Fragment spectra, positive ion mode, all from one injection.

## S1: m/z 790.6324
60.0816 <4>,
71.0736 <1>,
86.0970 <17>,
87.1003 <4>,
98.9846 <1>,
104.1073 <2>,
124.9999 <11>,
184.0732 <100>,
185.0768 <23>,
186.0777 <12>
Lipid: PC 36:0 (C44H88NO8P, [M+H]+). Retention 654 s.
Peak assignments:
86.0970 C5H12N+
124.9999 C2H6O4P+
184.0732 C5H15NO4P+

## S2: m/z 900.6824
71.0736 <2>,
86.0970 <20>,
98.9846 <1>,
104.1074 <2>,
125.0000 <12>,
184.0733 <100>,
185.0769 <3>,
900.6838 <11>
Ion formula C54H95NO7P+; adduct and structure open. Retention 641 s.
Peak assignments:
86.0970 C5H12N+
125.0000 C2H6O4P+
184.0733 C5H15NO4P+
900.6838 precursor

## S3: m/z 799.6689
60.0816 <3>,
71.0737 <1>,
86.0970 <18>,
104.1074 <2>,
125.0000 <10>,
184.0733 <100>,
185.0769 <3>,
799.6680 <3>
Lipid: SM 41:2;O2 (C46H91N2O6P, [M+H]+). Retention 638 s.
Peak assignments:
86.0970 C5H12N+
125.0000 C2H6O4P+
184.0733 C5H15NO4P+
799.6680 precursor

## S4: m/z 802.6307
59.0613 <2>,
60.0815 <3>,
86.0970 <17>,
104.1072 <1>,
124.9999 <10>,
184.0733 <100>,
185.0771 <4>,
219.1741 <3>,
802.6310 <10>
Lipid: PC 37:1 (C45H88NO8P, [M+H]+). Retention 635 s.
Peak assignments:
86.0970 C5H12N+
124.9999 C2H6O4P+
184.0733 C5H15NO4P+
802.6310 precursor

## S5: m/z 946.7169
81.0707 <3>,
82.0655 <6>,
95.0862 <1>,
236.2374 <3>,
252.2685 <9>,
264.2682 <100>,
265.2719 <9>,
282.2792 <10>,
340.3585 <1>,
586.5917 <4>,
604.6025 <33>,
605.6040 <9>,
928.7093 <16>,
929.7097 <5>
Likely formula C52H99NO13 ([M+H]+, ion C52H100NO13+). Retention 655 s.
Peak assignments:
82.0655 C5H8N+
252.2685 C17H34N+
264.2682 C18H34N+
282.2792 C18H36NO+
586.5917 C40H76NO+
604.6025 C40H78NO2+
928.7093 C52H98NO12+

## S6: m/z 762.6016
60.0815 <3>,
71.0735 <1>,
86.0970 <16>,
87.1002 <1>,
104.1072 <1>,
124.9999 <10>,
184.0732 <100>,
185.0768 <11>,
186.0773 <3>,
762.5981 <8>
Fragments are those of a phosphatidylcholine. Mass fits PC 34:0, C42H84NO8P, as [M+H]+. Retention 625 s.
Peak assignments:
86.0970 C5H12N+
124.9999 C2H6O4P+
184.0732 C5H15NO4P+
762.5981 precursor

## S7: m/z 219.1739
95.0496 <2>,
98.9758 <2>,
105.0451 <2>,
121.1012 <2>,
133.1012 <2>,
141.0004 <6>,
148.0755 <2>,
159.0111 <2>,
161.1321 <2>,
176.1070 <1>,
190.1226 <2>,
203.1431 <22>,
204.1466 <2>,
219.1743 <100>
Ion formula C15H23O+; adduct and structure open. Retention 625 s.
Peak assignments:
95.0496 C6H7O+
121.1012 C9H13+
133.1012 C10H13+
161.1321 C12H17+
203.1431 C14H19O+
219.1743 precursor

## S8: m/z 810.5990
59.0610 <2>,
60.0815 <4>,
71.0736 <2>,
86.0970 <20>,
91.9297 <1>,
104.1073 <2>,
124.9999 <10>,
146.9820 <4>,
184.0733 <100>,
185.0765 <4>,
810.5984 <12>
Likely formula C46H84NO8P ([M+H]+, ion C46H85NO8P+). Likely class: Glycerophospholipids. Retention 645 s.
Peak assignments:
86.0970 C5H12N+
124.9999 C2H6O4P+
184.0733 C5H15NO4P+
810.5984 precursor

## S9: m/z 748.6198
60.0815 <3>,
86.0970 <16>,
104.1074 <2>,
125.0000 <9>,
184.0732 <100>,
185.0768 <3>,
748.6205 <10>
Lipid: PC O-34:0 (C42H86NO7P, [M+H]+). Sum composition; the individual chains are not resolved. Retention 643 s.
Peak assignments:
86.0970 C5H12N+
125.0000 C2H6O4P+
184.0732 C5H15NO4P+
748.6205 precursor

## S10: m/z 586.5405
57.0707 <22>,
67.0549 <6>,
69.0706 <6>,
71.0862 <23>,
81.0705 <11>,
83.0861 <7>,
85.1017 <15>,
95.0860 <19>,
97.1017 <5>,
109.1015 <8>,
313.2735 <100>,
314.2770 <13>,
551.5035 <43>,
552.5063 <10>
DG 16:0_16:0, C35H68O5, [M+NH4]+; diacylglycerol by its class-specific fragments. Retention 654 s.
Peak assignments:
57.0707 C4H9+
67.0549 C5H7+
69.0706 C5H9+
71.0862 C5H11+
81.0705 C6H9+
83.0861 C6H11+
85.1017 C6H13+
95.0860 C7H11+
97.1017 C7H13+
109.1015 C8H13+
313.2735 C19H37O3+
551.5035 C35H67O4+

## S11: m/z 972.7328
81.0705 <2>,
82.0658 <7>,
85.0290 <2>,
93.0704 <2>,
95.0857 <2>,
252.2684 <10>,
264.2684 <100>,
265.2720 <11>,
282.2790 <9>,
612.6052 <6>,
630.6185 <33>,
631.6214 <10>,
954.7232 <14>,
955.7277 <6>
Likely formula C54H101NO13 ([M+H]+, ion C54H102NO13+). Retention 653 s.
Peak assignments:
82.0658 C5H8N+
252.2684 C17H34N+
264.2684 C18H34N+
282.2790 C18H36NO+
630.6185 C42H80NO2+
954.7232 C54H100NO12+

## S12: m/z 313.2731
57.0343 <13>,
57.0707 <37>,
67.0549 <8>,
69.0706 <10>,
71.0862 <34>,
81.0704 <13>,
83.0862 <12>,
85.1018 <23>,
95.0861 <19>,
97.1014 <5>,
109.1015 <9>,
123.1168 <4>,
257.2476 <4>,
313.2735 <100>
Ion formula C19H37O3+; adduct and structure open. Likely class: Glycerolipids. Retention 630 s.
Peak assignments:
57.0343 C3H5O+
57.0707 C4H9+
67.0549 C5H7+
69.0706 C5H9+
71.0862 C5H11+
81.0704 C6H9+
83.0862 C6H11+
85.1018 C6H13+
95.0861 C7H11+
97.1014 C7H13+
109.1015 C8H13+
123.1168 C9H15+
257.2476 C16H33O2+
313.2735 precursor

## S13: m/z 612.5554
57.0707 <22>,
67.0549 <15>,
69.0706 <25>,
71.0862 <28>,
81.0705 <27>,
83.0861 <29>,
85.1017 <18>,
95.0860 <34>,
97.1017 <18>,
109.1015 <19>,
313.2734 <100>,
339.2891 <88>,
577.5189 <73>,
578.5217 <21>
Head-group and chain ions give diacylglycerol: DG 16:0_18:1, C37H70O5, [M+NH4]+. Retention 655 s.
Peak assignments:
57.0707 C4H9+
67.0549 C5H7+
69.0706 C5H9+
71.0862 C5H11+
81.0705 C6H9+
83.0861 C6H11+
85.1017 C6H13+
95.0860 C7H11+
97.1017 C7H13+
109.1015 C8H13+
313.2734 C19H37O3+
339.2891 C21H39O3+
577.5189 C37H69O4+

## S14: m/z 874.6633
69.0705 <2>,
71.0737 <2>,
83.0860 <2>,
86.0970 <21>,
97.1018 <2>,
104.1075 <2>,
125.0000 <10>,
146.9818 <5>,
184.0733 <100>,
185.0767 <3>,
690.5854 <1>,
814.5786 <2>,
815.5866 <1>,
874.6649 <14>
Likely formula C52H92NO7P ([M+H]+, ion C52H93NO7P+). Retention 646 s.
Peak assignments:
86.0970 C5H12N+
125.0000 C2H6O4P+
184.0733 C5H15NO4P+
874.6649 precursor

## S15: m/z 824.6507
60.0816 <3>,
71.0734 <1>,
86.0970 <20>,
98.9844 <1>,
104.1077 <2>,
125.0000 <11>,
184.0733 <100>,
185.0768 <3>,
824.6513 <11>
Lipid: PC O-40:4 (C48H90NO7P, [M+H]+). Retention 649 s.
Peak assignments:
86.0970 C5H12N+
125.0000 C2H6O4P+
184.0733 C5H15NO4P+
824.6513 precursor

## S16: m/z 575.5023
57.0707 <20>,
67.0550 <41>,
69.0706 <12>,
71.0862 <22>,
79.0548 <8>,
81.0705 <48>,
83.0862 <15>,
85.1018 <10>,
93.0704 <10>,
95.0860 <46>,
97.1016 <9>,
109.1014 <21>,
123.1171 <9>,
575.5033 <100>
Ion formula C37H67O4+; adduct and structure open. Retention 629 s.
Peak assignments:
57.0707 C4H9+
67.0550 C5H7+
69.0706 C5H9+
71.0862 C5H11+
79.0548 C6H7+
81.0705 C6H9+
83.0862 C6H11+
85.1018 C6H13+
93.0704 C7H9+
95.0860 C7H11+
97.1016 C7H13+
109.1014 C8H13+
123.1171 C9H15+
575.5033 precursor

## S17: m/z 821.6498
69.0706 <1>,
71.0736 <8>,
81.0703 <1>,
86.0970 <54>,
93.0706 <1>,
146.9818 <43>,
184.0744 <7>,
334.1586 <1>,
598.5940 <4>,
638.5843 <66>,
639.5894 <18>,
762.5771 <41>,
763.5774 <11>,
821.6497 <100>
Likely formula C46H91N2O6P ([M+Na]+, ion C46H91N2NaO6P+). Retention 640 s.
Peak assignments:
86.0970 C5H12N+
146.9818 C2H5NaO4P+
762.5771 C43H82NNaO6P+
763.5774 C42H81N2NaO6P+
821.6497 precursor

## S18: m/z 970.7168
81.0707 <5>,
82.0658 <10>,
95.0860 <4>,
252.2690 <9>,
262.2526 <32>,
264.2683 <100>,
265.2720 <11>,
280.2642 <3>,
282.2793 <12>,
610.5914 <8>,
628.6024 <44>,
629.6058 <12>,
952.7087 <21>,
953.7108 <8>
Likely formula C54H99NO13 ([M+H]+, ion C54H100NO13+). Likely class: Sphingolipids. Retention 627 s.
Peak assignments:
81.0707 C6H9+
82.0658 C5H8N+
252.2690 C17H34N+
262.2526 C18H32N+
264.2683 C18H34N+
282.2793 C18H36NO+
952.7087 C54H98NO12+

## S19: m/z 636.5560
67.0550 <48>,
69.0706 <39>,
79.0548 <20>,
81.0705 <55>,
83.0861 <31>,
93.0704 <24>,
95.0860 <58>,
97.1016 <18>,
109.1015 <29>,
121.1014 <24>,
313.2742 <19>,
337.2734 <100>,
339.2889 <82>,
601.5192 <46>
Head-group and chain ions give diacylglycerol: DG 18:1_18:2, C39H70O5, [M+NH4]+. Retention 642 s.
Peak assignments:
67.0550 C5H7+
69.0706 C5H9+
79.0548 C6H7+
81.0705 C6H9+
83.0861 C6H11+
93.0704 C7H9+
95.0860 C7H11+
97.1016 C7H13+
109.1015 C8H13+
121.1014 C9H13+
313.2742 C19H37O3+
337.2734 C21H37O3+
339.2889 C21H39O3+
601.5192 C39H69O4+

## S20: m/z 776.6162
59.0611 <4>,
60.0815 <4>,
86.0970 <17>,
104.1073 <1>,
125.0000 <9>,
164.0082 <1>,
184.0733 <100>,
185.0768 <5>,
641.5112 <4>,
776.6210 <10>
Level 3: PC 35:0 | C43H86NO8P | [M+H]+. Retention 634 s.
Peak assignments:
86.0970 C5H12N+
125.0000 C2H6O4P+
184.0733 C5H15NO4P+
776.6210 precursor

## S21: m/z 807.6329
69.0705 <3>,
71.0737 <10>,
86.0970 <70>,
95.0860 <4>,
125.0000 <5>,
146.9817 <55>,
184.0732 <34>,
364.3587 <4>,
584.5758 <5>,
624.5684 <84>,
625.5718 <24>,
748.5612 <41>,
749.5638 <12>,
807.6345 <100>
[M+Na]+ of SM 40:2;O2, C45H89N2O6P. Retention 625 s.
Peak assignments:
86.0970 C5H12N+
95.0860 C7H11+
146.9817 C2H5NaO4P+
364.3587 C24H46NO+
748.5612 C42H80NNaO6P+
807.6345 precursor

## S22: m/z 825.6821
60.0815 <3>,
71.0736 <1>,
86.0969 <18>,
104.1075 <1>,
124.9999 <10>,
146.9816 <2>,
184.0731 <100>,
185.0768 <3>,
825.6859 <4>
Ion formula C48H94N2O6P+; adduct and structure open. Retention 643 s.
Peak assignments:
86.0969 C5H12N+
124.9999 C2H6O4P+
184.0731 C5H15NO4P+
825.6859 precursor

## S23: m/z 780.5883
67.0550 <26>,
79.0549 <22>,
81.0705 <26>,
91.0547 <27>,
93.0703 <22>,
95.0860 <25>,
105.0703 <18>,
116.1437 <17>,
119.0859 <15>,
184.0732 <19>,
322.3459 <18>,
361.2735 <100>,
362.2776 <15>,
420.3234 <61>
Ion formula C45H83NO7P+; adduct and structure open. Retention 652 s.
Peak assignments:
67.0550 C5H7+
79.0549 C6H7+
81.0705 C6H9+
91.0547 C7H7+
93.0703 C7H9+
95.0860 C7H11+
105.0703 C8H9+
116.1437 C7H18N+
119.0859 C9H11+
184.0732 C5H15NO4P+
322.3459 C22H44N+
361.2735 C23H37O3+
420.3234 C22H47NO4P+

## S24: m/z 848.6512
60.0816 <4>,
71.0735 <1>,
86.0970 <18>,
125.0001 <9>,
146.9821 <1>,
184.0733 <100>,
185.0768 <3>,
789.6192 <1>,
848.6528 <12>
Lipid: PC O-42:6 (C50H90NO7P, [M+H]+). Retention 640 s.
Peak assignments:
86.0970 C5H12N+
125.0001 C2H6O4P+
184.0733 C5H15NO4P+
848.6528 precursor

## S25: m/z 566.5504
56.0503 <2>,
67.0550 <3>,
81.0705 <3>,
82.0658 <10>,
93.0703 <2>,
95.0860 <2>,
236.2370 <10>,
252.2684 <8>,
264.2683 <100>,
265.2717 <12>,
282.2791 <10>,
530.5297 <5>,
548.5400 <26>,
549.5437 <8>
Fragments are those of a ceramide. Mass fits Cer 18:1;O2/18:0, C36H71NO3, as [M+H]+. Retention 630 s.
Peak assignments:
82.0658 C5H8N+
236.2370 C16H30N+
252.2684 C17H34N+
264.2683 C18H34N+
282.2791 C18H36NO+
530.5297 C36H68NO+
548.5400 C36H70NO2+

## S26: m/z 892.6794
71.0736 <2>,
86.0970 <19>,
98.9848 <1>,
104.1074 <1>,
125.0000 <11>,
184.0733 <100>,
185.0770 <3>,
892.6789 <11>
Level 3: PC 44:5 | C52H94NO8P | [M+H]+. Only the total of carbons and double bonds is known. Retention 655 s.
Peak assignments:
86.0970 C5H12N+
125.0000 C2H6O4P+
184.0733 C5H15NO4P+
892.6789 precursor

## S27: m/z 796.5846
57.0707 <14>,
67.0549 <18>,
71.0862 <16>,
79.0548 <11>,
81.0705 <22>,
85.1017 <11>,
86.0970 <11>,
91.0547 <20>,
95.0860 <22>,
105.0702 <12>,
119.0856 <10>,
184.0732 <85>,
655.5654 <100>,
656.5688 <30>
Ion formula C45H83NO8P+; adduct and structure open. Retention 625 s.
Peak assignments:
57.0707 C4H9+
67.0549 C5H7+
71.0862 C5H11+
79.0548 C6H7+
81.0705 C6H9+
85.1017 C6H13+
86.0970 C5H12N+
91.0547 C7H7+
95.0860 C7H11+
105.0702 C8H9+
119.0856 C9H11+
184.0732 C5H15NO4P+
655.5654 C43H75O4+

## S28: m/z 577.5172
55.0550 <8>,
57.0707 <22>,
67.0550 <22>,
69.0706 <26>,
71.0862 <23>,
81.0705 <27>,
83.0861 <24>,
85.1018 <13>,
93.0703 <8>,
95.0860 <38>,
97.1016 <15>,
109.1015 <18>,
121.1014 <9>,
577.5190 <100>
Ion formula C37H69O4+; adduct and structure open. Retention 655 s.
Peak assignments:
55.0550 C4H7+
57.0707 C4H9+
67.0550 C5H7+
69.0706 C5H9+
71.0862 C5H11+
81.0705 C6H9+
83.0861 C6H11+
85.1018 C6H13+
93.0703 C7H9+
95.0860 C7H11+
97.1016 C7H13+
109.1015 C8H13+
121.1014 C9H13+
577.5190 precursor

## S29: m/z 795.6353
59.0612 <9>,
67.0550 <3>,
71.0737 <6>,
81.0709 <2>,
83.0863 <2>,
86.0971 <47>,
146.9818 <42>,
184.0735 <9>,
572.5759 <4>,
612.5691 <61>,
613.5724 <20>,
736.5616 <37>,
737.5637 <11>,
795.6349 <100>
[M+Na]+ of SM 39:1;O2, C44H89N2O6P. Retention 640 s.
Peak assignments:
59.0612 C2H7N2+
67.0550 C5H7+
86.0971 C5H12N+
146.9818 C2H5NaO4P+
736.5616 C41H80NNaO6P+
795.6349 precursor

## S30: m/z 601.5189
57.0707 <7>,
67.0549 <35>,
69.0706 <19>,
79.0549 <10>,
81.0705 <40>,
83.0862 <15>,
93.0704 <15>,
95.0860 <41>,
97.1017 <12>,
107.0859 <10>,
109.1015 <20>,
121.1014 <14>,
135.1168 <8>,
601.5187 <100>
Likely formula C39H70O5 ([M+H-H2O]+, ion C39H69O4+). Retention 633 s.
Peak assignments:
57.0707 C4H9+
67.0549 C5H7+
69.0706 C5H9+
79.0549 C6H7+
81.0705 C6H9+
83.0862 C6H11+
93.0704 C7H9+
95.0860 C7H11+
97.1017 C7H13+
107.0859 C8H11+
109.1015 C8H13+
121.1014 C9H13+
135.1168 C10H15+
601.5187 precursor

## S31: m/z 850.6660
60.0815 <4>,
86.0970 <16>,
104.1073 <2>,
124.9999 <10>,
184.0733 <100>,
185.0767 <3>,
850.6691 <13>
Level 3: PC O-42:5 | C50H92NO7P | [M+H]+. Retention 649 s.
Peak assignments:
86.0970 C5H12N+
124.9999 C2H6O4P+
184.0733 C5H15NO4P+
850.6691 precursor

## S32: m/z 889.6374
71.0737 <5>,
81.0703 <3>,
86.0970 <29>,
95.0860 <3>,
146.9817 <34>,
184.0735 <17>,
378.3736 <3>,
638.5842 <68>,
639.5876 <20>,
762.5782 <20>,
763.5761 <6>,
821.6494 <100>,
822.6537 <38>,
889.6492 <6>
No annotation. Retention 645 s.

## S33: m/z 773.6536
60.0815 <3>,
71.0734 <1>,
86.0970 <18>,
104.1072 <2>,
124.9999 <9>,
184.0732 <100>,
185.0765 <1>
SM 39:1;O2, C44H89N2O6P, [M+H]+; sphingomyelin by its class-specific fragments. Retention 646 s.
Peak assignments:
86.0970 C5H12N+
124.9999 C2H6O4P+
184.0732 C5H15NO4P+

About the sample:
Source: Homo sapiens
Study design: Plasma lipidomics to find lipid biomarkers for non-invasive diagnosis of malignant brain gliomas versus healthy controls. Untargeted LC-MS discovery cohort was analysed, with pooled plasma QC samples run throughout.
Material: plasma
Extract: chloroform/methanol (2:1)
Dataset: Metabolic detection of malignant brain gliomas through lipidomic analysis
Keywords: Malignant brain gliomas, Lipidomics
MassIVE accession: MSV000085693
